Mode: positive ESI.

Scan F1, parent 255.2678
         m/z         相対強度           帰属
     55.0541          224      C4H7+
     57.0696          527      C4H9+
     69.0307           62
     69.0699          999      C5H9+
     71.0852          321     C5H11+
     79.0533           75
     83.0863          311     C6H11+
     84.9612           69
     85.1009          139     C6H13+
     87.0428           45
     94.0727           69
     97.0639          177
     97.1021          481     C7H13+
     99.0811           78    C6H11O+
    107.0845          118
    111.1171          117     C8H15+
    123.0132           45
    123.1174           63     C9H15+
    135.1154          129
    137.1349           55
    147.1182           99
    173.0974           53
Annotation: Ion formula C17H35O+; adduct and structure open. Confidence 0.95. It comes off at 1032 s.

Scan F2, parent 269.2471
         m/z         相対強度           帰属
     55.0542          420      C4H7+
     57.0698          433      C4H9+
     69.0702          760      C5H9+
     71.0852          347     C5H11+
     81.0697          139      C6H9+
     83.0861          999     C6H11+
     84.9621          106
     85.1013          222     C6H13+
     95.0834          268
     97.0637          122     C6H9O+
     97.1006          814     C7H13+
     99.1177          143     C7H15+
    111.1199           85
    121.1009           94     C9H13+
    123.1166          212     C9H15+
    135.1154          154
    163.1454          121
    218.9360          309
    233.2240           97
    236.9442          121
    239.1636          144
    269.2464          164 C17H33O2+ precursor
Annotation: Ion formula C17H33O2+; adduct and structure open. Confidence 1.00. It comes off at 1072 s.
Possible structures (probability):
- 9% [(Z)-pentadec-11-enyl] acetate, CCCC=CCCCCCCCCCCOC(C)=O as [M+H]+
- 4% CCCCCCCCCCCCCC(O)COC(C)=O as [M+H-H2O]+ (in silico)
- 87% other

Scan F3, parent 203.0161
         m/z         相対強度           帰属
     60.9858           32
    136.9861           31
    152.9812           71
    166.9963           55
    170.9903          990 C4H4NaO6+ (loss of CH4O)
    185.0056          999 C5H6NaO6+ (loss of H2O)
    203.0173          831 C5H8NaO7+ precursor
Annotation: Ion C5H8NaO7+, likely [M+Na]+ of C5H8O7; structure open. Confidence 0.96. It comes off at 1136 s.
Possible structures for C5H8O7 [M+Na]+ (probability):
- 13% COC(O)(C(=O)O)C(O)C(=O)O (in silico)
- 6% COC(=O)C(O)C(O)(O)C(=O)O (in silico)
- 81% other

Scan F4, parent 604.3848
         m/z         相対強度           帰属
     87.0435           91    C4H7O2+
    177.1263          321   C12H17O+
    189.0903           32
    207.1020          758  C12H15O3+
    208.1054           30
    263.1644          999  C16H23O3+
    423.2137           38
    438.3244           35
    475.2287           40
    573.3937           33
    586.4366           34
Annotation: Cc1cc(CCC(=O)OCCOCCOCCOC(=O)CCc2cc(C)c(O)c(C(C)(C)C)c2)cc(C(C)(C)C)c1O or a close isomer (C34H50O8, [M+NH4]+). Class: Benzene and substituted derivatives. Confidence 0.93. It comes off at 987 s.
Possible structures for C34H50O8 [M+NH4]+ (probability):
- 36% Cc1cc(CCC(=O)OCCOCCOCCOC(=O)CCc2cc(C)c(O)c(C(C)(C)C)c2)cc(C(C)(C)C)c1O
- 5% Cc1cc(O)c(C(C)(C)C)cc1CCC(=O)OCCOCCOCCOC(=O)CCc1cc(C(C)(C)C)c(O)cc1C
- 59% other

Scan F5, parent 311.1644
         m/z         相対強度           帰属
     55.0551           78
     57.0694          151
     71.0835           67
     73.0267           52
     81.0665           99
    101.0588           44
    106.0389           53
    125.0924           59
    127.1117          128
    135.0444          767    C8H7O2+
    142.9376           97
    147.0395           38
    161.0956          999   C11H13O+
    167.0147           48
    169.1204           88
    177.0556          252   C10H9O3+
    183.1397           84
    203.1071           77  C13H15O2+
    203.1725           77
    255.1035           60 C16H15O3+ (loss of C4H8)
    279.2136           45
    311.1635          918 C20H23O3+ precursor
Annotation: Tentative: Avobenzone (C20H22O3, [M+H]+), COc1ccc(C(=O)CC(=O)c2ccc(C(C)(C)C)cc2)cc1, or a close isomer. Class: Phenylpropanoids and polyketides > Linear 1,3-diarylpropanoids. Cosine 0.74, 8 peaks. It comes off at 1049 s.

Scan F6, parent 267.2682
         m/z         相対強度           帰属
     55.0535          416      C4H7+
     57.0704          999      C4H9+
     67.0540          896      C5H7+
     69.0681          535
     71.0493          382     C4H7O+
     81.0684          483
     83.0844          509
     85.0632          241
     85.1003          247     C6H13+
     95.0848          768     C7H11+
     97.1010          425     C7H13+
     98.9798           70
     99.0765           68
    109.1003          607     C8H13+
    111.1172          321     C8H15+
    123.1168          108     C9H15+
    137.1296          213
    151.1532          341
    160.8865          124
    216.9352           72
    219.0857          161
    267.2650          116
Annotation: Ion formula C18H35O+; adduct and structure open. Class: Fatty Acyls. Confidence 1.00. It comes off at 1072 s.

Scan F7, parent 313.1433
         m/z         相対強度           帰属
     83.0857           42     C6H11+
     91.0536          999      C7H7+
     95.0871           32
    123.1136           38
    125.0608           36
    149.0234          293    C8H5O3+
    187.0374           49
    295.2247           32
Annotation: Benzyl butyl phthalate, CCCCOC(=O)c1ccccc1C(=O)OCc1ccccc1 or a close isomer (C19H20O4, [M+H]+). Class: Benzene and substituted derivatives. Confidence 0.92. It comes off at 995 s.
Possible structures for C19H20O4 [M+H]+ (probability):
- 45% Benzyl butyl phthalate, CCCCOC(=O)c1ccccc1C(=O)OCc1ccccc1
- 55% other

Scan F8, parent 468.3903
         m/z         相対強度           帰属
     58.0650          999
     61.0097           75
     71.0850           40
     83.0868           34
     89.0600          754
     92.0168           38
     97.1005           68     C7H13+
     98.0956           60
     99.1191           32
    111.1160           46     C8H15+
    115.0563          247
    133.0860          513
    159.0800           65   C11H11O+
    177.1112          293
    195.1225           44   C8H19O5+
    221.9492           32
    281.2654          321
    283.1754          399  C12H27O7+
    299.2758          439
    355.3383          183
    377.2539          103
    400.3979          231
Annotation: Ion formula C24H54NO7+; adduct and structure open. Class: Organooxygen compounds. Confidence 0.95. It comes off at 1034 s.

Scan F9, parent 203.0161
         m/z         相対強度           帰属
    152.9788           73
    166.9930           36
    170.9895          461 C4H4NaO6+ (loss of CH4O)
    174.9314           43
    184.9691          209
    185.0055          997 C5H6NaO6+ (loss of H2O)
    203.0153          999 C5H8NaO7+ precursor
Annotation: Ion C5H8NaO7+, likely [M+Na]+ of C5H8O7; structure open. Confidence 0.97. It comes off at 1198 s.
Possible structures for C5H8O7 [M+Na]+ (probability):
- 13% COC(O)(C(=O)O)C(O)C(=O)O (in silico)
- 6% COC(=O)C(O)C(O)(O)C(=O)O (in silico)
- 81% other

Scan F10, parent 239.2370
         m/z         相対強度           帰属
     55.0532          292      C4H7+
     57.0692          704      C4H9+
     67.0534          342      C5H7+
     69.0677          189
     71.0486          426     C4H7O+
     71.0869          165
     81.0710          806      C6H9+
     81.1026           34
     83.0861          753     C6H11+
     89.0596          824
     92.0460          149
     93.0696          265      C7H9+
     93.0887           40
     95.0161          186
     95.0848          999     C7H11+
     99.0598           93
    105.0339          280
    109.1000           45
    111.1131           54
    157.0459           90
    180.9577           56
    239.2377          221 C16H31O+ precursor
Annotation: Ion formula C16H31O+; adduct and structure open. Confidence 1.00. It comes off at 1041 s.

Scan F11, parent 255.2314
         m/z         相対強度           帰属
     55.0546          789      C4H7+
     57.0686          584
     69.0699          999      C5H9+
     71.0485          242     C4H7O+
     71.0848          292     C5H11+
     77.0392          219      C6H5+
     79.0543          175      C6H7+
     81.0701          218      C6H9+
     83.0860          543     C6H11+
     87.0430          104    C4H7O2+
     95.0863          513     C7H11+
     97.1016          909     C7H13+
     99.0804           94    C6H11O+
    109.0998          303
    121.1013          116     C9H13+
    125.0952          111    C8H13O+
    146.9897           94
    149.1317          136
    197.1852           93
    223.1534          213
    251.0679           99
    255.2329          319 C16H31O2+ precursor
Annotation: Ion formula C16H31O2+; adduct and structure open. Confidence 1.00. It comes off at 1013 s.

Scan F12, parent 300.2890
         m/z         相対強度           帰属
     57.0701          203      C4H9+
     60.0789           99
     67.0525          163
     69.0682           90
     71.0474          108
     79.0552           94      C6H7+
     81.0691          281      C6H9+
     83.0853           92     C6H11+
     85.1006          176     C6H13+
     89.0614          111
     95.0858          213     C7H11+
     97.0644          111     C6H9O+
    111.1161          134     C8H15+
    122.1049           89
    123.1143           86
    124.1195          117
    149.1305          149
    247.2421          307 C18H31+ (loss of 2 H2O + NH3)
    263.8069          114
    265.2536          343 C18H33O+ (loss of H2O + NH3)
    283.2635          999 C18H35O2+ (loss of NH3)
    283.7201          106
Annotation: Ion formula C18H38NO2+; adduct and structure open. Confidence 0.98. It comes off at 1054 s.

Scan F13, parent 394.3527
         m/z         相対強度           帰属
     89.0571           12
    195.1227          165   C8H19O5+
    195.1950           20
    283.2787           13
    345.2573           13
    363.3109           11
    377.3254          343 C21H45O5+ (loss of NH3)
    378.3303           26
    394.3524          999 C21H48NO5+ precursor
Annotation: Ion C21H48NO5+, likely [M+NH4]+ of C21H44O5; structure open. Class: Organooxygen compounds. Confidence 0.90. It comes off at 1057 s.
Possible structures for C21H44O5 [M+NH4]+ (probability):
- 25% 2-[2-[2-(2-tridecoxyethoxy)ethoxy]ethoxy]ethanol, CCCCCCCCCCCCCOCCOCCOCCOCCO
- 3% 2-[2-[2-[2-(11-methyldodecoxy)ethoxy]ethoxy]ethoxy]ethanol, CC(C)CCCCCCCCCCOCCOCCOCCOCCO
- 72% other

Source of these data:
Instrument: 6545 Q-TOF LC/MS
Sample: run type: blank
Title: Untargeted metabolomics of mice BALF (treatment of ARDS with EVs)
